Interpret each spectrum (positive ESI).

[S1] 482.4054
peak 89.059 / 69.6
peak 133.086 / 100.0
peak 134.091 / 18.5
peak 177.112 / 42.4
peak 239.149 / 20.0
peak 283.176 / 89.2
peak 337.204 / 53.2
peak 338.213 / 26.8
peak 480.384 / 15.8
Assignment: C25H56NO7+; most likely C25H52O7 as [M+NH4]+. No structure assigned. Likely class: Organooxygen compounds. Confidence 0.95. Elutes at 7.7 min.
Peaks: m/z 283.176 C12H27O7+ | m/z 239.149 C10H23O6+
Chance of each structure for C25H52O7 [M+NH4]+: 0.50 CCCCCCCCCCCCCOCCOCCOCCOCCOCCOCCO | 0.50 not listed

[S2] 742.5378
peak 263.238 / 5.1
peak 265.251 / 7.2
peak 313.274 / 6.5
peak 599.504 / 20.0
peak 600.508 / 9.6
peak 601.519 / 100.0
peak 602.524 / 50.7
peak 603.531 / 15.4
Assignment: [M+H]+ of PE 36:3, C41H76NO8P (rule-based lipid annotation). Elutes at 7.3 min.
Peaks: m/z 601.519 C39H69O4+ | m/z 599.504 C39H67O4+ | m/z 313.274 C19H37O3+ | m/z 263.238 C18H31O+

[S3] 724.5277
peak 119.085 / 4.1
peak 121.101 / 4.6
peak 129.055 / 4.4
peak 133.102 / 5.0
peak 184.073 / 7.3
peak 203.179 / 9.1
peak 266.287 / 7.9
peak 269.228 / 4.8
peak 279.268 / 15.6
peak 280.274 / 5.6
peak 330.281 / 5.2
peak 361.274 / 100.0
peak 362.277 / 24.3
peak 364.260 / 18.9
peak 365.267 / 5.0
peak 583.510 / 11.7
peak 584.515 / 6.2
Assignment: Ion formula C41H75NO7P+; adduct and structure open. Likely class: Glycerophospholipids. Confidence 1.00. Elutes at 7.4 min.
Peaks: m/z 584.515 C35H71NO3P+ | m/z 583.510 C39H67O3+ | m/z 364.260 C18H39NO4P+ | m/z 361.274 C23H37O3+ | m/z 330.281 C22H36NO+ | m/z 279.268 C19H35O+ | m/z 269.228 C20H29+ | m/z 203.179 C15H23+ | m/z 184.073 C5H15NO4P+ | m/z 133.102 C10H13+ | m/z 129.055 C6H9O3+ | m/z 121.101 C9H13+ | m/z 119.085 C9H11+

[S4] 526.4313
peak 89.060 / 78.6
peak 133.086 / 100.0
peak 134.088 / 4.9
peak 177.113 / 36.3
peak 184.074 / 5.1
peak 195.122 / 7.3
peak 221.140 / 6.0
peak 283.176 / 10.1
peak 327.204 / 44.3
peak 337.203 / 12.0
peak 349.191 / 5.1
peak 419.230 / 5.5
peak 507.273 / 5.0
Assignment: C27H60NO8+; most likely C27H56O8 as [M+NH4]+. No structure assigned. Likely class: Organooxygen compounds. Confidence 0.97. Elutes at 7.7 min.
Peaks: m/z 283.176 C12H27O7+
Chance of each structure for C27H56O8 [M+NH4]+: 0.19 CCCCCCCCCCCCCOCCOCCOCCOCCOCCOCCOCCO | 0.10 CCCCCCCCCCCC(C)OCCOCCOCCOCCOCCOCCOCCO (in silico) | 0.71 not listed

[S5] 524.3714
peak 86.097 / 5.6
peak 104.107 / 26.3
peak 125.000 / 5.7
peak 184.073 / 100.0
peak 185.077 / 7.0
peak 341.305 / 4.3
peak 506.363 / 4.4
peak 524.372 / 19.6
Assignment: Level 3: LPC 18:0 | C26H54NO7P | [M+H]+. Elutes at 7.2 min.
Peaks: m/z 524.372 C26H55NO7P+ precursor | m/z 506.363 C26H53NO6P+ | m/z 341.305 C21H41O3+ | m/z 184.073 C5H15NO4P+ | m/z 125.000 C2H6O4P+ | m/z 104.107 C5H14NO+ | m/z 86.097 C5H12N+

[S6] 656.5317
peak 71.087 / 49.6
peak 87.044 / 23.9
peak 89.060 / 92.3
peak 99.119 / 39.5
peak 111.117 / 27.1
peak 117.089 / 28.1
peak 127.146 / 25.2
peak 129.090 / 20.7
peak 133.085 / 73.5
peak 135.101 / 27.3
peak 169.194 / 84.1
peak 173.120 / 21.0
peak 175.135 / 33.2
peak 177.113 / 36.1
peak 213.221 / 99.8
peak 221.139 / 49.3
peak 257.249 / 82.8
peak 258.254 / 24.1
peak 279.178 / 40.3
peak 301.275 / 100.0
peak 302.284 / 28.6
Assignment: Ion formula C34H74NO10+; adduct and structure open. Likely class: Organooxygen compounds. Confidence 0.98. Elutes at 8.5 min.
Peaks: m/z 302.284 C21H36N+ | m/z 301.275 C18H37O3+ | m/z 213.221 C14H29O+ | m/z 175.135 C12H17N+• | m/z 173.120 C12H15N+• | m/z 135.101 C6H15O3+ | m/z 129.090 C7H13O2+ | m/z 111.117 C8H15+ | m/z 87.044 C4H7O2+

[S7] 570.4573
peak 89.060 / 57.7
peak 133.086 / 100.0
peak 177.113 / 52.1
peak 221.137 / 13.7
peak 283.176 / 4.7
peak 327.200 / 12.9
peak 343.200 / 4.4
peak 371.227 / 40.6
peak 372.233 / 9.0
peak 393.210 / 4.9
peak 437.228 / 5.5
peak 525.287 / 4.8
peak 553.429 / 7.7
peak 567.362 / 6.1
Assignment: C29H64NO9+; most likely C29H60O9 as [M+NH4]+. No structure assigned. Likely class: Organooxygen compounds. Confidence 0.93. Elutes at 7.7 min.
Peaks: m/z 283.176 C12H27O7+ | m/z 177.113 C8H17O4+ | m/z 133.086 C6H13O3+ | m/z 89.060 C4H9O2+
Chance of each structure for C29H60O9 [M+NH4]+: 0.26 CCCCCCCCCCCC(C)OCCOCCOCCOCCOCCOCCOCCOCCO | 0.14 CCCCCCCCCCCCCOCCOCCOCCOCCOCCOCCOCCOCCO | 0.04 CCCCCCCCCCC(CC)OCCOCCOCCOCCOCCOCCOCCOCCO (in silico) | 0.03 CCCCCCC(CCCCCC)OCCOCCOCCOCCOCCOCCOCCOCCO (in silico) | 0.53 not listed

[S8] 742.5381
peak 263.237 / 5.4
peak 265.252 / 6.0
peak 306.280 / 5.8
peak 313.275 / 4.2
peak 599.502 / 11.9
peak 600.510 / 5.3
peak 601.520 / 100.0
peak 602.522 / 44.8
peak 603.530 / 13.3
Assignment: Lipid: PE 36:3 (C41H76NO8P, [M+H]+). Elutes at 7.7 min.
Peaks: m/z 601.520 C39H69O4+ | m/z 600.510 C35H71NO4P+ | m/z 599.502 C39H67O4+ | m/z 313.275 C19H37O3+ | m/z 306.280 C20H36NO+ | m/z 265.252 C18H33O+ | m/z 263.237 C18H31O+

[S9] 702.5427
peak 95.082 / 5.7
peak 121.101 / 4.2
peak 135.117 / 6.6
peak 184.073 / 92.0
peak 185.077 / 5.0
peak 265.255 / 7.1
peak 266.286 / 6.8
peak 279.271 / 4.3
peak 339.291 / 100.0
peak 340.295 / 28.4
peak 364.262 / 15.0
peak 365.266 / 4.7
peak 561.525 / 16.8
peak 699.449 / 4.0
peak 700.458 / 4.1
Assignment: Ion formula C39H77NO7P+; adduct and structure open. Likely class: Glycerophospholipids. Confidence 1.00. Elutes at 7.8 min.
Peaks: m/z 561.525 C37H69O3+ | m/z 364.262 C18H39NO4P+ | m/z 339.291 C21H39O3+ | m/z 184.073 C5H15NO4P+ | m/z 135.117 C10H15+ | m/z 121.101 C9H13+

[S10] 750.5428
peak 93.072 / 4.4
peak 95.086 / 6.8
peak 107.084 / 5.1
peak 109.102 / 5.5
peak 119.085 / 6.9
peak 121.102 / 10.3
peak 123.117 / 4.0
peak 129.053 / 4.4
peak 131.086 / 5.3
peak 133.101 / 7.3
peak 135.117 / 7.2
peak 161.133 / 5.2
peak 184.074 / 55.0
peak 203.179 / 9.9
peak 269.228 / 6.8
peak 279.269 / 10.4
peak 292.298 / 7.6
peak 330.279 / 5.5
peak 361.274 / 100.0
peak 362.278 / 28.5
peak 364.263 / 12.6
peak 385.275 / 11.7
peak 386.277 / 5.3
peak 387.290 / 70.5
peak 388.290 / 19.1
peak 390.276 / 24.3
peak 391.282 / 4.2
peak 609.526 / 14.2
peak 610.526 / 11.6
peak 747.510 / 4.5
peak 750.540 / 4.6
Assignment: Ion formula C43H77NO7P+; adduct and structure open. Likely class: Glycerophospholipids. Confidence 0.99. Elutes at 8.0 min.
Peaks: m/z 750.540 C43H77NO7P+ precursor | m/z 609.526 C41H69O3+ | m/z 390.276 C20H41NO4P+ | m/z 387.290 C25H39O3+ | m/z 385.275 C25H37O3+ | m/z 361.274 C23H37O3+ | m/z 330.279 C22H36NO+ | m/z 279.269 C19H35O+ | m/z 269.228 C20H29+ | m/z 203.179 C15H23+ | m/z 184.074 C5H15NO4P+ | m/z 161.133 C12H17+ | m/z 135.117 C10H15+ | m/z 133.101 C10H13+ | m/z 131.086 C10H11+ | m/z 123.117 C9H15+ | m/z 121.102 C9H13+ | m/z 109.102 C8H13+ | m/z 95.086 C7H11+

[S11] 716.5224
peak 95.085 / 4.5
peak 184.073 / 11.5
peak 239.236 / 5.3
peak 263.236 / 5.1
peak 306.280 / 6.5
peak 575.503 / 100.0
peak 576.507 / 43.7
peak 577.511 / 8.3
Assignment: Ion formula C39H75NO8P+; adduct and structure open. Likely class: Glycerophospholipids. Confidence 1.00. Elutes at 8.5 min.
Peaks: m/z 575.503 C37H67O4+ | m/z 306.280 C20H36NO+ | m/z 184.073 C5H15NO4P+ | m/z 95.085 C7H11+

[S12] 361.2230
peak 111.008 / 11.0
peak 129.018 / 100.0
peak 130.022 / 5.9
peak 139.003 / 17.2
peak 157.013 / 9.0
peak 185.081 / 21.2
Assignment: [M+H]+ of Tributyl citrate (C18H32O7); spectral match. CCCCOC(=O)CC(O)(CC(=O)OCCCC)C(=O)OCCCC. (Organic acids and derivatives / Carboxylic acids and derivatives). Elutes at 7.1 min.
Peaks: m/z 185.081 C9H13O4+ | m/z 157.013 C6H5O5+ | m/z 129.018 C5H5O4+ | m/z 111.008 C5H3O3+

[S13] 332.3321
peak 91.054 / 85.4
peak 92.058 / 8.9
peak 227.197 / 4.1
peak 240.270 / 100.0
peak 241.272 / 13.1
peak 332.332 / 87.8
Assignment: [M]+ of C23H42N: Benzyl-dimethyl-tetradecylammonium, CCCCCCCCCCCCCC[N+](C)(C)Cc1ccccc1, or an isomer much like it. Likely class: Benzene and substituted derivatives. Confidence 0.96. Elutes at 7.1 min.
Peaks: m/z 332.332 C23H42N+ precursor | m/z 240.270 C16H34N+ | m/z 91.054 C7H7+
Chance of each structure for C23H42N [M]+: 0.96 Benzyl-dimethyl-tetradecylammonium, CCCCCCCCCCCCCC[N+](C)(C)Cc1ccccc1 | 0.04 not listed

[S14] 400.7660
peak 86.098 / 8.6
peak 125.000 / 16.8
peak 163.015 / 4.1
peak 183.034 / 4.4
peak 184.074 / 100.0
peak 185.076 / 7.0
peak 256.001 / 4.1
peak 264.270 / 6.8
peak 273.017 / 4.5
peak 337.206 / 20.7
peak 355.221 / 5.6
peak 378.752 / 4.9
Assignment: Unknown. Elutes at 8.3 min.

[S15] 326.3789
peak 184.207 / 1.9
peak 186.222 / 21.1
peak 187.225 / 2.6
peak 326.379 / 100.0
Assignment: [M]+ of C22H48N: Didecyl-dimethylammonium, CCCCCCCCCC[N+](C)(C)CCCCCCCCCC, or an isomer much like it. Likely class: Organonitrogen compounds. Confidence 0.96. Elutes at 7.5 min.
Peaks: m/z 326.379 C22H48N+ precursor | m/z 186.222 C12H28N+ | m/z 184.207 C12H26N+
Chance of each structure for C22H48N [M]+: 0.96 Didecyl-dimethylammonium, CCCCCCCCCC[N+](C)(C)CCCCCCCCCC | 0.04 not listed

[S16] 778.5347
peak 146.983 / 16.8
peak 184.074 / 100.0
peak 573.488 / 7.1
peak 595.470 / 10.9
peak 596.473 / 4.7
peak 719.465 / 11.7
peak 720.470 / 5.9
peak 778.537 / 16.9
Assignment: [M+H]+ of PC 36:6, C44H76NO8P. Confidence 0.98. Elutes at 8.3 min.
Peaks: m/z 778.537 C44H77NO8P+ precursor | m/z 719.465 C41H68O8P+ | m/z 573.488 C37H65O4+ | m/z 184.074 C5H15NO4P+

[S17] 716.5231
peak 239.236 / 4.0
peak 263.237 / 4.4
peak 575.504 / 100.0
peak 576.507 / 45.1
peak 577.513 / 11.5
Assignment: phosphatidylethanolamine; PE 34:2; C39H74NO8P; [M+H]+. Elutes at 7.0 min.
Peaks: m/z 575.504 C37H67O4+ | m/z 263.237 C18H31O+

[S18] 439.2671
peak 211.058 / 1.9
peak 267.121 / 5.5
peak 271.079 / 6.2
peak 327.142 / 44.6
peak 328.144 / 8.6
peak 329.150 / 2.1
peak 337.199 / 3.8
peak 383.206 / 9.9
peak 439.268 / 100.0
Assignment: C22H40NaO7+; most likely C22H40O7 as [M+Na]+. No structure assigned. Likely class: Carboxylic acids and derivatives. Confidence 0.97. Elutes at 8.3 min.
Peaks: m/z 439.268 C22H40NaO7+ precursor | m/z 337.199 C17H30NaO5+ | m/z 327.142 C14H24NaO7+ | m/z 271.079 C10H16NaO7+ | m/z 267.121 C12H20NaO5+ | m/z 211.058 C8H12NaO5+
Chance of each structure for C22H40O7 [M+Na]+: 0.49 CCCCOC(=O)CC(O)(CC(=O)OCC(CC)CCCC)C(=O)OCCCC | 0.09 CCCCOC(=O)CC(O)(CC(=O)OCCCC)C(=O)OCC(CC)CCCC | 0.07 CCCCCCCCOC(=O)CC(O)(CC(=O)OCCCC)C(=O)OCCCC | 0.35 not listed

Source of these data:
Source given for the study: food metagenome
Mass spectrometer: maXis
Preparation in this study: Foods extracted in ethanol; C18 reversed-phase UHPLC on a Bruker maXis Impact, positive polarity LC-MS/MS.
Sample: extract: ethanol; method: C18 RP-UHPLC, positive mode, maXis Impact; material: food; dose: 10x dilution
Title: FOOD Project - Plate 1
Repository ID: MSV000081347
